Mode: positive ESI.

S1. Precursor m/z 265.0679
265.068:100 "C11H14NaO6+ precursor"
248.061:5
247.057:65 "C11H12NaO5+ (H2O lost)"
166.086:6
125.005:2
123.116:2
102.091:3
101.060:4 "C5H9O2+"
99.044:2
95.085:2
83.049:2
81.070:2
55.054:2
Identity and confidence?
Likely formula C11H14O6 ([M+Na]+, ion C11H14NaO6+). Retention 144 s.

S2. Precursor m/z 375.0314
375.031:70 "C15H12NaO10+ precursor"
358.024:11
357.021:95 "C15H10NaO9+ (H2O lost)"
340.014:10
339.010:100
335.164:3
329.026:9 "C14H10NaO8+ (CH2O2 lost)"
315.011:5 "C13H8NaO8+ (C2H4O2 lost)"
311.015:8 "C14H8NaO7+ (CH2O2 + H2O lost)"
283.021:17 "C13H8NaO6+ (C2H4O4 lost)"
272.122:5
271.020:2
253.011:15
243.065:2
Identity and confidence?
Likely formula C15H12O10 ([M+Na]+, ion C15H12NaO10+). Retention 144 s.

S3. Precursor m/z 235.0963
235.096:100 "C13H15O4+ precursor"
218.088:4
218.052:2
217.158:2
217.085:51 "C13H13O3+ (H2O lost)"
217.050:31
207.064:8 "C11H11O4+ (C2H4 lost)"
202.107:5
193.138:13
193.049:10 "C10H9O4+ (C3H6 lost)"
192.074:4
191.105:2
191.070:46 "C11H11O3+ (C2H4O lost)"
189.091:19 "C12H13O2+ (CH2O2 lost)"
189.054:15 "C11H9O3+ (C2H6O lost)"
185.059:7 "C12H9O2+ (CH6O2 lost)"
179.106:2 "C11H15O2+ (C2O2 lost)"
175.075:15 "C11H11O2+ (C2H4O2 lost)"
174.067:5
163.074:2 "C10H11O2+ (C3H4O2 lost)"
161.096:9 "C11H13O+ (C2H2O3 lost)"
161.059:2 "C10H9O2+ (C3H6O2 lost)"
151.039:3 "C8H7O3+ (C5H8O lost)"
147.116:2 "C11H15+ (C2O4 lost)"
133.101:2
131.085:2
123.116:2
123.044:2
121.101:2
119.085:2
107.085:2
102.091:3
95.085:2 "C7H11+"
81.070:3 "C6H9+"
69.033:2 "C4H5O+"
57.070:2
What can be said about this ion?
Composition C13H15O4+; not identified further. Retention 144 s.

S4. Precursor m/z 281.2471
263.236:63 "C18H31O+ (H2O lost)"
258.091:32
245.226:73 "C18H29+ (2 H2O lost)"
245.080:17
241.071:17
193.159:15 "C13H21O+ (C5H12O lost)"
175.148:25
165.127:21 "C11H17O+"
163.148:17 "C12H19+"
161.132:24
151.111:17 "C10H15O+"
149.132:26 "C11H17+"
147.117:40 "C11H15+"
137.132:16 "C10H17+"
135.117:25 "C10H15+"
133.101:36 "C10H13+"
125.132:18 "C9H17+"
123.116:26 "C9H15+"
121.101:32 "C9H13+"
119.085:26 "C9H11+"
111.117:50 "C8H15+"
109.101:47 "C8H13+"
107.085:28 "C8H11+"
105.069:20 "C8H9+"
97.101:100 "C7H13+"
97.065:15 "C6H9O+"
95.085:80 "C7H11+"
93.070:21 "C7H9+"
85.101:14 "C6H13+"
83.085:99 "C6H11+"
81.070:63 "C6H9+"
71.085:24 "C5H11+"
69.070:97 "C5H9+"
67.054:35 "C5H7+"
57.070:40 "C4H9+"
55.054:37 "C4H7+"
Best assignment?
Composition C18H33O2+; not identified further. Likely class: Fatty Acyls. Retention 144 s.

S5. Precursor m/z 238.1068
238.109:19 "C12H16NO4+ precursor"
221.110:2
220.108:39
210.112:8 "C11H16NO3+ (CO lost)"
198.112:100
197.081:4
196.096:12 "C10H14NO3+ (C2H2O lost)"
192.114:4
192.101:9 "C11H14NO2+ (CH2O2 lost)"
181.086:6 "C10H13O3+ (C2H3NO lost)"
180.101:2
179.070:3
178.086:19 "C10H12NO2+ (C2H4O2 lost)"
177.055:2
164.107:31 "C10H14NO+ (C2H2O3 lost)"
161.059:3
153.091:10 "C9H13O2+ (C3H3NO2 lost)"
148.112:5 "C10H14N+ (C2H2O4 lost)"
146.096:5 "C10H12N+ (C2H4O4 lost)"
142.050:4 "C6H8NO3+ (C6H8O lost)"
139.039:4
138.054:2
137.060:8 "C8H9O2+"
134.096:2
125.059:3
125.023:4 "C6H5O3+"
122.060:10 "C7H8NO+"
120.081:5 "C8H10N+"
110.060:3
108.044:2
95.049:3
94.065:3
85.064:4
83.048:3
82.064:5 "C5H8N+"
67.053:3
Which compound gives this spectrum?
Composition C12H16NO4+; not identified further. Retention 147 s.

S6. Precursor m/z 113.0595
113.059:100 "C6H9O2+ precursor"
108.958:2
97.065:2
96.081:10
96.008:6
95.085:2
95.049:4 "C6H7O+ (H2O lost)"
95.024:1
90.948:5
85.065:2
79.054:7
72.937:9
71.049:4 "C4H7O+ (C2H2O lost)"
70.037:2
70.029:9
69.070:6 "C5H9+ (CO2 lost)"
69.033:61 "C4H5O+ (C2H4O lost)"
68.049:5
67.054:6 "C5H7+ (CH2O2 lost)"
57.034:1
53.002:2
Best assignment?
Composition C6H9O2+; not identified further. Retention 151 s.
Ranked candidates for C6H10O3 [M+H-H2O]+: (Hydroxyethyl)methacrylate, C=C(C)C(=O)OCCO (14%); something else (86%)

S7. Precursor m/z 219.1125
219.115:23
201.102:26 "C12H13N2O+ (H2O lost)"
201.054:7
191.069:5
178.105:3
177.102:50 "C10H13N2O+ (C2H2O lost)"
173.059:3
161.079:5
160.075:100 "C10H10NO+ (C2H5NO lost)"
159.091:80 "C10H11N2+ (C2H4O2 lost)"
151.072:2
132.080:4
130.065:5 "C9H8N+ (C3H7NO2 lost)"
123.117:4
113.059:2
93.069:2
84.044:2
81.070:3
80.026:7
62.060:3
57.070:2
Best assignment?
Likely formula C12H14N2O2 ([M+H]+, ion C12H15N2O2+). Likely class: Indoles and derivatives. Retention 152 s.

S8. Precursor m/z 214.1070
214.107:22 "C10H16NO4+ precursor"
196.096:3
173.100:4
172.096:100 "C8H14NO3+ (C2H2O lost)"
167.070:2
154.086:3
151.073:4
151.033:4
149.940:3
142.028:3
129.091:2
102.018:2
95.085:2
86.096:9 "C5H12N+"
85.065:6 "C5H9O+"
81.070:2
57.070:10 "C4H9+"
Which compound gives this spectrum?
Composition C10H16NO4+; not identified further. Retention 153 s.

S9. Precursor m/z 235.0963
235.095:100 "C13H15O4+ precursor"
218.089:4
217.157:2
217.085:52 "C13H13O3+ (H2O lost)"
217.050:21
209.080:4 "C11H13O4+ (C2H2 lost)"
207.065:7 "C11H11O4+ (C2H4 lost)"
203.068:4
195.113:3
193.049:3 "C10H9O4+ (C3H6 lost)"
192.112:2
192.073:3
191.106:2 "C12H15O2+ (CO2 lost)"
191.070:47 "C11H11O3+ (C2H4O lost)"
190.057:2
189.090:17 "C12H13O2+ (CH2O2 lost)"
189.054:24 "C11H9O3+ (C2H6O lost)"
185.059:7 "C12H9O2+ (CH6O2 lost)"
179.106:3 "C11H15O2+ (C2O2 lost)"
177.054:3 "C10H9O3+ (C3H6O lost)"
175.075:17 "C11H11O2+ (C2H4O2 lost)"
174.067:5
161.132:3
161.096:9 "C11H13O+ (C2H2O3 lost)"
161.059:3 "C10H9O2+ (C3H6O2 lost)"
151.073:2
151.034:4
142.028:2
135.080:3 "C9H11O+"
133.101:2
107.085:3 "C8H11+"
97.991:2
95.085:2 "C7H11+"
81.070:3 "C6H9+"
69.034:3 "C4H5O+"
56.965:3
Identity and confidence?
Likely formula C13H14O4 ([M+H]+, ion C13H15O4+). Retention 155 s.

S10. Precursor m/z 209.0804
209.080:100 "C11H13O4+ precursor"
191.070:5 "C11H11O3+ (H2O lost)"
181.085:3 "C10H13O3+ (CO lost)"
177.054:2 "C10H9O3+ (CH4O lost)"
171.028:3
168.074:1
167.070:25 "C9H11O3+ (C2H2O lost)"
165.091:1
163.075:2 "C10H11O2+ (CH2O2 lost)"
153.091:1
153.018:7 "C7H5O4+ (C4H8 lost)"
151.039:2 "C8H7O3+ (C3H6O lost)"
150.063:1
149.059:18 "C9H9O2+ (C2H4O2 lost)"
139.075:1 "C8H11O2+ (C3H2O2 lost)"
135.080:1
121.065:3 "C8H9O+ (C3H4O3 lost)"
106.041:2
91.054:1 "C7H7+"
83.049:1 "C5H7O+"
79.054:1
Identity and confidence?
Composition C11H13O4+; not identified further. Retention 156 s.

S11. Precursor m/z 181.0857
181.085:79 "C10H13O3+ precursor"
163.086:3
163.074:5 "C10H11O2+ (H2O lost)"
153.102:3
151.072:2
150.063:7
149.059:100 "C9H9O2+ (CH4O lost)"
139.075:3
137.107:3
135.091:3
135.080:4
123.044:4
121.065:14 "C8H9O+ (C2H4O2 lost)"
120.044:3
97.028:2
95.049:2
93.070:4 "C7H9+ (C3H4O3 lost)"
91.054:3
55.054:3
What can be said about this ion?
Composition C10H13O3+; not identified further. Retention 158 s.

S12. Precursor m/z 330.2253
330.227:49 "C17H32NO5+ precursor"
289.066:2
209.080:2
192.088:3
167.070:8 "C9H11O3+"
151.072:3
142.122:4 "C8H16NO+"
123.117:27 "C9H15+"
117.110:3
116.107:100 "C6H14NO+"
115.039:6 "C5H7O3+"
84.081:6 "C5H10N+"
81.070:7 "C6H9+"
76.076:10 "C3H10NO+"
What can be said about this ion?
Likely formula C17H31NO5 ([M+H]+, ion C17H32NO5+). Likely class: Fatty Acyls. Retention 162 s.
Ranked candidates for C17H31NO5 [M+H]+: COCCN1C(C)(C)CC(OC(=O)CCCC(=O)O)CC1(C)C (in silico) (9%); COCCN1C(C)(C)CC(OC(=O)CCC(=O)OC)CC1(C)C (in silico) (6%); something else (85%)

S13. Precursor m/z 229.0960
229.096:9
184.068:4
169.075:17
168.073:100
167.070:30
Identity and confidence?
Not annotated. Retention 163 s.

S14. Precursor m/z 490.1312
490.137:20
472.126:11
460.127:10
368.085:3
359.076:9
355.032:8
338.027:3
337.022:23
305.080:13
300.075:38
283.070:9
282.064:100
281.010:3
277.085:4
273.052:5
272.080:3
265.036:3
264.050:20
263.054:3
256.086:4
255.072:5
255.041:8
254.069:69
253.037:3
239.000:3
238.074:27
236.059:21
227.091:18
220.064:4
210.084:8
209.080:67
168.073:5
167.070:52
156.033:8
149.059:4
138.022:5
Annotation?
No annotation. Retention 165 s.

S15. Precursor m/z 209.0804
209.080:100 "C11H13O4+ precursor"
191.070:1
168.073:1
167.070:18 "C9H11O3+ (C2H2O lost)"
150.063:1
149.059:20 "C9H9O2+ (C2H4O2 lost)"
121.065:3 "C8H9O+ (C3H4O3 lost)"
119.049:1
106.041:2 "C7H6O+•"
93.033:1
91.054:1 "C7H7+"
79.054:1 "C6H7+"
What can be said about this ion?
Composition C11H13O4+; not identified further. Retention 167 s.

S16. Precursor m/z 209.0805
209.080:100 "C11H13O4+ precursor"
191.070:1 "C11H11O3+ (H2O lost)"
168.073:1
167.070:22 "C9H11O3+ (C2H2O lost)"
163.075:1
151.039:1
150.063:1
149.059:19 "C9H9O2+ (C2H4O2 lost)"
139.075:1
121.064:3 "C8H9O+ (C3H4O3 lost)"
106.041:2
93.033:1
91.054:1
79.054:1
Best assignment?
Composition C11H13O4+; not identified further. Retention 178 s.

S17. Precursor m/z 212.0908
212.090:16 "C10H14NO4+ precursor"
195.091:97
195.066:8 "C10H11O4+ (NH3 lost)"
194.117:14
194.081:7 "C10H12NO3+ (H2O lost)"
193.119:4
183.149:7
170.080:29 "C8H12NO3+ (C2H2O lost)"
169.141:4
169.086:92 "C9H13O3+ (HNCO lost)"
168.138:21
168.078:14 "C9H12O3+•"
167.070:8 "C9H11O3+ (CH3NO lost)"
166.122:8
156.065:6 "C7H10NO3+ (C3H4O lost)"
153.054:6 "C8H9O3+ (C2H5NO lost)"
152.070:4 "C8H10NO2+ (C2H4O2 lost)"
151.074:4
151.065:4
150.127:4
149.059:5 "C9H9O2+ (CH5NO2 lost)"
147.117:4
140.034:5 "C6H6NO3+ (C4H8O lost)"
137.060:6 "C8H9O2+ (C2H5NO2 lost)"
133.101:6
128.034:13 "C5H6NO3+ (C5H8O lost)"
109.065:19 "C7H9O+"
107.085:4
98.060:10 "C5H8NO+"
95.085:4
87.100:4
86.096:40
85.065:14 "C5H9O+"
81.070:15 "C6H9+"
70.065:31 "C4H8N+"
57.070:100 "C4H9+"
Which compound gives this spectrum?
Composition C10H14NO4+; not identified further. Retention 178 s.

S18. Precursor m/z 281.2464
263.236:48 "C18H31O+ (H2O lost)"
263.091:39
258.092:46
245.226:62 "C18H29+ (2 H2O lost)"
245.081:40
240.082:47
219.065:51
191.070:27
178.058:51
177.055:33
175.148:20
167.070:20
163.148:19 "C12H19+"
161.132:24
151.111:16 "C10H15O+"
149.132:26 "C11H17+"
147.117:31 "C11H15+"
135.117:24 "C10H15+"
133.101:37 "C10H13+"
123.117:20 "C9H15+"
121.101:29 "C9H13+"
119.085:30 "C9H11+"
111.117:42 "C8H15+"
109.101:51 "C8H13+"
107.086:28 "C8H11+"
105.070:21 "C8H9+"
97.101:74 "C7H13+"
95.085:77 "C7H11+"
93.070:26 "C7H9+"
83.085:81 "C6H11+"
81.070:65 "C6H9+"
71.085:25 "C5H11+"
69.070:100 "C5H9+"
67.054:37 "C5H7+"
57.070:33 "C4H9+"
55.054:27 "C4H7+"
What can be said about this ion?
Composition C18H33O2+; not identified further. Likely class: Fatty Acyls. Retention 182 s.

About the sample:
Organism: Alternaria
Instrument: Q Exactive
Preparation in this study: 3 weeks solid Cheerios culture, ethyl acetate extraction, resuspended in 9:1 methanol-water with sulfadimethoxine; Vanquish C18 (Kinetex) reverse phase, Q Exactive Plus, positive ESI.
Run details: method: C18 reverse phase, positive ESI, Q Exactive; material: fungal culture extract; time: 3 weeks; extract: ethyl acetate
Title: Chemical and Genetic Fungal Diversity
Accession: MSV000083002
